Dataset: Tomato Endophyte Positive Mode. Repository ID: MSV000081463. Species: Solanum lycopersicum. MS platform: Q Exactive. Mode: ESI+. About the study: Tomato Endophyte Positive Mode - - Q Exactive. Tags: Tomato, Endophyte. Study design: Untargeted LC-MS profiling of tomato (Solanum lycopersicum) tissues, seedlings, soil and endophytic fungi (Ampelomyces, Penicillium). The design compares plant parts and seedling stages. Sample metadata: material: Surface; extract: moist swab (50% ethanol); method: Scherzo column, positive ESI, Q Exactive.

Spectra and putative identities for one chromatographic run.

Spectrum(SpectrumId="F1", PrecursorMz=194.1178, Charge="1+", RtS=521, peak_mz=np.array([80.0498,87.0441,98.0602,106.0653,107.0493,108.0446,110.0602,120.0810,135.0442,136.0759,148.0754,149.0600,152.0705,166.0862,176.0708,176.1078,189.0069,189.0435,194.1178]), ab=np.array([11,28,22,17,132,26,12,18,961,17,42,12,21,54,24,11,18,11,999]), ann=["","","","","C7H7O+","","","","C8H7O2+","","C9H10NO+","","","C9H12NO2+","","","","","C11H16NO2+ (precursor)"])
Result: Composition C11H16NO2+; not identified further.

Spectrum(SpectrumId="F2", PrecursorMz=127.0391, Charge="1+", RtS=523, peak_mz=np.array([71.0131,71.0495,79.0545,81.0338,81.0701,82.0653,83.0130,83.0495,84.0446,84.9599,84.9922,85.0286,85.0650,85.9632,97.0284,98.9842,99.0442,102.9704,109.0286,109.0649,110.0238,116.9721,120.9809,121.9666,121.9846,127.0392]), ab=np.array([6,132,16,141,79,7,12,21,9,25,10,49,12,8,12,10,197,8,162,50,21,13,11,6,7,999]), ann=["","C4H7O+","","C5H5O+","","","C4H3O2+","C5H7O+","","","C3HO3+","C4H5O2+","","","C5H5O2+","","C5H7O2+","","C6H5O2+","","","","","","","C6H7O3+ (precursor)"])
Result: Composition C6H7O3+; not identified further.

Spectrum(SpectrumId="F3", PrecursorMz=177.0549, Charge="1+", RtS=523, peak_mz=np.array([79.0545,89.0387,91.0544,93.0700,95.0493,103.0544,105.0450,105.0700,107.0492,107.0854,117.0336,121.0650,121.1013,131.0493,131.0853,132.0572,133.0651,134.0365,135.0443,135.0806,145.0286,146.9616,149.0600,149.0958,159.0444,159.1176,163.0391,177.0548]), ab=np.array([73,96,100,189,103,191,15,465,36,18,250,162,22,211,23,24,19,29,34,16,422,17,347,22,280,24,20,999]), ann=["C6H7+","C7H5+","C7H7+","C7H9+","C6H7O+","C8H7+","","C8H9+","C7H7O+","","C8H5O+","C8H9O+","","C9H7O+","","","C9H9O+","","C8H7O2+","","C9H5O2+","","C9H9O2+","","C10H7O2+","","C9H7O3+","C10H9O3+ (precursor)"])
Result: Likely formula C10H8O3 ([M+H]+, ion C10H9O3+).

Spectrum(SpectrumId="F4", PrecursorMz=178.1229, Charge="1+", RtS=527, peak_mz=np.array([88.0217,91.0543,95.0491,118.0368,119.0493,122.0606,135.0314,146.0317,150.0547,150.0916,160.0759,172.9532,178.1228]), ab=np.array([18,417,21,25,802,18,13,45,90,13,11,31,999]), ann=["","C7H7+","","","C8H7O+","","","","","","","","C11H16NO+ (precursor)"])
Result: Composition C11H16NO+; not identified further.

Spectrum(SpectrumId="F5", PrecursorMz=222.1128, Charge="1+", RtS=528, peak_mz=np.array([91.0543,107.0492,118.0414,119.0493,135.0441,163.0392,163.0757,176.1071,178.1228,194.1171,204.0654,204.1028,222.1128]), ab=np.array([389,74,123,681,336,187,9,15,488,7,15,15,999]), ann=["C7H7+","C7H7O+","C8H6O+•","C8H7O+","C8H7O2+","C9H7O3+","","","C11H16NO+","","","","C12H16NO3+ (precursor)"])
Result: Composition C12H16NO3+; not identified further.

Spectrum(SpectrumId="F6", PrecursorMz=197.1175, Charge="1+", RtS=528, peak_mz=np.array([79.0545,81.0701,91.0543,93.0700,95.0492,95.0859,105.0700,107.0856,109.0648,109.1013,119.0498,119.0857,121.0650,121.1020,123.0448,123.0812,123.1169,133.0657,133.1013,135.0815,135.1169,137.0601,137.0962,139.0758,151.1118,161.0964,179.1069,197.1171]), ab=np.array([34,49,115,196,52,35,191,621,55,79,15,74,60,17,25,25,34,22,656,18,556,38,60,16,55,358,999,675]), ann=["C6H7+","C6H9+","C7H7+","C7H9+","C6H7O+","C7H11+","C8H9+","C8H11+","C7H9O+","C8H13+","C8H7O+","C9H11+","C8H9O+","","C7H7O2+","C8H11O+","C9H15+","","C10H13+","C9H11O+","C10H15+","C8H9O2+","C9H13O+","","C10H15O+","C11H13O+","C11H15O2+","C11H17O3+ (precursor)"])
Result: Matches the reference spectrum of Loliolide. Formula C11H16O3, ion [M+H]+, structure CC1(C)CC(O)CC2(C)OC(=O)C=C12. Class: Organoheterocyclic compounds > Benzofurans.

Spectrum(SpectrumId="F7", PrecursorMz=145.0497, Charge="1+", RtS=530, peak_mz=np.array([71.0131,71.0495,80.9399,81.0337,83.0131,85.0286,87.0079,89.0387,97.0078,97.0287,99.0442,100.0758,101.0235,103.9556,115.0391,117.0700,121.9663,122.0194,127.0391,145.0497]), ab=np.array([18,231,11,93,20,150,12,15,78,16,999,61,26,60,24,26,897,425,238,185]), ann=["","C4H7O+","","C5H5O+","","C4H5O2+","","","","","C5H7O2+","","","","","","","","C6H7O3+","C6H9O4+ (precursor)"])
Result: Composition C6H9O4+; not identified further.

Spectrum(SpectrumId="F8", PrecursorMz=194.1178, Charge="1+", RtS=530, peak_mz=np.array([79.0546,80.0496,87.0443,95.0494,98.0603,106.0651,107.0493,108.0446,110.0601,120.0808,135.0442,136.0755,148.0756,149.0600,152.0705,166.0865,176.0696,189.0069,194.1178]), ab=np.array([11,12,30,16,23,11,113,28,12,11,972,25,48,14,19,51,26,17,999]), ann=["","","","","","","C7H7O+","","","","C8H7O2+","","C9H10NO+","","","C9H12NO2+","","","C11H16NO2+ (precursor)"])
Result: Composition C11H16NO2+; not identified further.

Spectrum(SpectrumId="F9", PrecursorMz=204.0871, Charge="1+", RtS=532, peak_mz=np.array([81.0336,84.0446,85.0286,91.0389,96.0445,97.0286,98.0601,99.0439,103.0389,109.0281,110.0601,114.0551,115.0386,116.0705,126.0551,127.0389,138.0552,144.0657,145.0495,150.0550,156.0658,158.0605,162.0550,168.0658,176.0698,186.0559,186.0761,204.0865]), ab=np.array([72,999,289,21,617,744,96,78,78,63,191,973,23,21,982,110,185,182,66,30,88,21,30,202,27,25,135,889]), ann=["C5H5O+","C4H6NO+","C4H5O2+","","C5H6NO+","C5H5O2+","C5H8NO+","C5H7O2+","C4H7O3+","C6H5O2+","C6H8NO+","C5H8NO2+","","","C6H8NO2+","C6H7O3+","C7H8NO2+","C6H10NO3+","C6H9O4+","","C7H10NO3+","","","C8H10NO3+","","","C8H12NO4+","C8H14NO5+ (precursor)"])
Result: Composition C8H14NO5+; not identified further. Likely class: Organooxygen compounds.

Spectrum(SpectrumId="F10", PrecursorMz=127.0391, Charge="1+", RtS=532, peak_mz=np.array([71.0495,79.0545,81.0337,81.0701,83.0130,83.0493,84.0446,84.9598,84.9924,85.0286,85.0650,85.9632,97.0287,98.9843,99.0442,102.9703,109.0286,109.0649,109.1014,110.0238,116.9723,120.9812,121.9844,127.0392]), ab=np.array([130,27,142,95,9,18,8,35,13,40,6,10,14,108,205,14,150,63,15,21,11,15,9,999]), ann=["C4H7O+","","C5H5O+","","C4H3O2+","C5H7O+","","","C3HO3+","C4H5O2+","","","C5H5O2+","","C5H7O2+","","C6H5O2+","","","","","","","C6H7O3+ (precursor)"])
Result: Composition C6H7O3+; not identified further.

Spectrum(SpectrumId="F11", PrecursorMz=178.1228, Charge="1+", RtS=536, peak_mz=np.array([88.0217,89.0387,90.0420,91.0543,95.0495,106.0734,117.0336,118.0368,119.0493,122.0604,135.0313,145.0287,146.0319,150.0545,150.0915,160.0760,172.9530,178.1228]), ab=np.array([15,9,11,402,18,11,8,40,774,25,13,12,77,94,9,12,34,999]), ann=["","","","C7H7+","","","","","C8H7O+","","","","","","","","","C11H16NO+ (precursor)"])
Result: Composition C11H16NO+; not identified further.

Spectrum(SpectrumId="F12", PrecursorMz=222.1128, Charge="1+", RtS=537, peak_mz=np.array([91.0543,107.0491,118.0414,119.0493,135.0441,163.0392,163.0759,178.1228,204.0662,222.1127]), ab=np.array([375,69,123,697,358,173,9,486,8,999]), ann=["C7H7+","C7H7O+","C8H6O+•","C8H7O+","C8H7O2+","C9H7O3+","","C11H16NO+","","C12H16NO3+ (precursor)"])
Result: Composition C12H16NO3+; not identified further.

Spectrum(SpectrumId="F13", PrecursorMz=194.1178, Charge="1+", RtS=540, peak_mz=np.array([87.0443,98.0601,106.0654,107.0492,108.0447,110.0604,120.0809,135.0442,136.0757,148.0757,148.1121,149.0596,152.0708,166.0864,176.0698,177.0550,189.0075,189.0433,194.1178]), ab=np.array([31,15,12,125,32,11,10,981,22,46,11,11,18,51,25,12,17,17,999]), ann=["","","","C7H7O+","","","","C8H7O2+","","C9H10NO+","","","","C9H12NO2+","","","","","C11H16NO2+ (precursor)"])
Result: Composition C11H16NO2+; not identified further.

Spectrum(SpectrumId="F14", PrecursorMz=127.0390, Charge="1+", RtS=542, peak_mz=np.array([71.0131,71.0495,79.0544,81.0337,81.0701,82.0653,83.0130,83.0492,84.0446,84.9598,84.9921,85.0286,85.9632,97.0285,98.9843,99.0442,102.9701,103.9738,109.0286,109.0650,109.1013,110.0238,116.9719,120.9809,121.9846,127.0392]), ab=np.array([7,145,13,153,60,7,14,17,9,26,13,35,13,11,75,204,16,8,147,30,9,24,13,13,7,999]), ann=["","C4H7O+","","C5H5O+","","","C4H3O2+","C5H7O+","","","C3HO3+","C4H5O2+","","C5H5O2+","","C5H7O2+","","","C6H5O2+","","","","","","","C6H7O3+ (precursor)"])
Result: Composition C6H7O3+; not identified further.

Spectrum(SpectrumId="F15", PrecursorMz=278.1901, Charge="1+", RtS=543, peak_mz=np.array([84.0809,85.0885,91.0543,103.0543,105.0700,115.0541,117.0700,129.0699,141.0702,155.0856,178.0776,179.0857,190.0776,191.0858,192.0933,193.1013,203.0856,204.0936,205.1015,207.1169,217.1013,218.1096,233.1328,278.1903]), ab=np.array([108,9,450,7,403,21,343,49,20,130,58,66,5,219,19,26,26,43,118,8,10,121,412,999]), ann=["C5H10N+","","C7H7+ benzyl/tropylium","C8H7+","C8H9+","C9H7+","C9H9+","C10H9+","C11H9+","C12H11+","C14H10+•","C14H11+","","C15H11+","","C15H13+","","","C16H13+","C16H15+","","C17H14+•","C18H17+","C20H24N+ (precursor)"])
Result: Neutral formula C20H23N ([M+H]+); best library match Amitriptyline, SMILES CN(C)CCC=C1c2ccccc2CCc2ccccc21. Belongs to Benzenoids > Dibenzocycloheptenes.

Spectrum(SpectrumId="F16", PrecursorMz=178.1228, Charge="1+", RtS=545, peak_mz=np.array([88.0216,89.0388,90.0418,91.0543,95.0492,105.0700,117.0336,118.0368,119.0493,122.0601,132.0811,133.1014,135.0314,145.0283,146.0319,150.0544,150.0632,160.0761,161.0962,172.9534,178.1228]), ab=np.array([20,13,20,434,18,11,12,62,824,25,11,21,13,15,114,95,13,12,10,25,999]), ann=["","","","C7H7+","","","","","C8H7O+","","","","","","","","","","","","C11H16NO+ (precursor)"])
Result: Composition C11H16NO+; not identified further.

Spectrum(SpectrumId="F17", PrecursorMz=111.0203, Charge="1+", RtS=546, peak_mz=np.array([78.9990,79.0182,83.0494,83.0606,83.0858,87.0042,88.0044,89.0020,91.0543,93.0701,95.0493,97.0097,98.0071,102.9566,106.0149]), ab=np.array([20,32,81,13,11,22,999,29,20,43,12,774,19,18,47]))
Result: No annotation.

Spectrum(SpectrumId="F18", PrecursorMz=222.1128, Charge="1+", RtS=546, peak_mz=np.array([91.0544,107.0494,118.0414,119.0493,135.0442,148.0754,163.0392,175.0279,176.0314,176.1063,178.1229,193.0384,194.0423,199.0640,204.0663,204.1019,204.1382,217.0748,222.1129]), ab=np.array([345,45,102,624,334,9,184,22,23,7,443,6,18,6,9,8,9,7,999]), ann=["C7H7+","C7H7O+","C8H6O+•","C8H7O+","C8H7O2+","","C9H7O3+","","","","C11H16NO+","","","","","","","","C12H16NO3+ (precursor)"])
Result: Composition C12H16NO3+; not identified further.

Spectrum(SpectrumId="F19", PrecursorMz=204.0870, Charge="1+", RtS=548, peak_mz=np.array([81.0336,84.0446,85.0286,96.0445,97.0286,98.0604,99.0438,100.0390,103.0390,109.0286,110.0602,114.0551,122.0598,124.0392,126.0551,127.0389,138.0551,144.0657,145.0493,150.0549,156.0655,161.0121,162.0909,168.0659,176.1069,186.0547,186.0769,204.0864]), ab=np.array([28,797,227,538,716,113,53,22,52,29,156,999,30,19,922,95,232,200,72,25,80,21,21,185,20,73,125,692]), ann=["","C4H6NO+","C4H5O2+","C5H6NO+","C5H5O2+","C5H8NO+","C5H7O2+","","C4H7O3+","","C6H8NO+","C5H8NO2+","","","C6H8NO2+","C6H7O3+","C7H8NO2+","C6H10NO3+","C6H9O4+","","C7H10NO3+","","","C8H10NO3+","","","C8H12NO4+","C8H14NO5+ (precursor)"])
Result: Composition C8H14NO5+; not identified further. Likely class: Organooxygen compounds.

Spectrum(SpectrumId="F20", PrecursorMz=194.1178, Charge="1+", RtS=549, peak_mz=np.array([80.0499,87.0444,95.0494,98.0601,106.0653,107.0493,108.0448,110.0602,120.0811,135.0442,136.0758,148.0759,149.0600,152.0707,166.0866,174.0901,176.0707,177.0545,189.0073,189.0437,194.1178]), ab=np.array([11,31,13,19,14,140,22,13,11,997,23,40,14,19,52,21,21,11,15,15,999]), ann=["","","","","","C7H7O+","","","","C8H7O2+","","","","","C9H12NO2+","","","","","","C11H16NO2+ (precursor)"])
Result: Composition C11H16NO2+; not identified further.

Spectrum(SpectrumId="F21", PrecursorMz=339.0716, Charge="1+", RtS=550, peak_mz=np.array([81.0701,118.0863,153.0184,163.0392,175.0391,177.0547,192.0420,193.0498,195.0289,205.0498,217.0500,218.0586,219.0298,219.0651,229.0500,231.0655,233.0449,247.0601,249.0394,249.0758,251.1256,259.0605,275.0547,279.1190,293.0655,295.0811,321.0608,339.0717]), ab=np.array([11,50,185,12,16,20,43,21,54,562,13,17,14,54,60,62,63,55,999,279,11,22,35,15,134,104,143,830]), ann=["","","C7H5O4+","","","","","","C9H7O5+","C11H9O4+","","","","C12H11O4+","C13H9O4+","C13H11O4+","C12H9O5+","C13H11O5+","C12H9O6+","C13H13O5+","","","","","C14H13O7+","C14H15O7+","C15H13O8+","C15H15O9+ (precursor)"])
Result: Likely formula C15H14O9 ([M+H]+, ion C15H15O9+).

Spectrum(SpectrumId="F22", PrecursorMz=127.0391, Charge="1+", RtS=551, peak_mz=np.array([71.0495,79.0545,81.0337,81.0701,83.0130,83.0494,84.0447,84.9599,84.9921,85.0286,85.0650,85.9631,97.0285,98.9843,99.0442,102.9702,109.0286,109.0649,109.1012,110.0239,116.9716,120.9807,121.9845,127.0392]), ab=np.array([132,15,146,54,12,25,7,30,10,39,11,16,14,12,202,19,141,33,17,23,14,15,10,999]), ann=["C4H7O+","","C5H5O+","","C4H3O2+","C5H7O+","","","C3HO3+","C4H5O2+","","","C5H5O2+","","C5H7O2+","","C6H5O2+","","","","","","","C6H7O3+ (precursor)"])
Result: Composition C6H7O3+; not identified further.
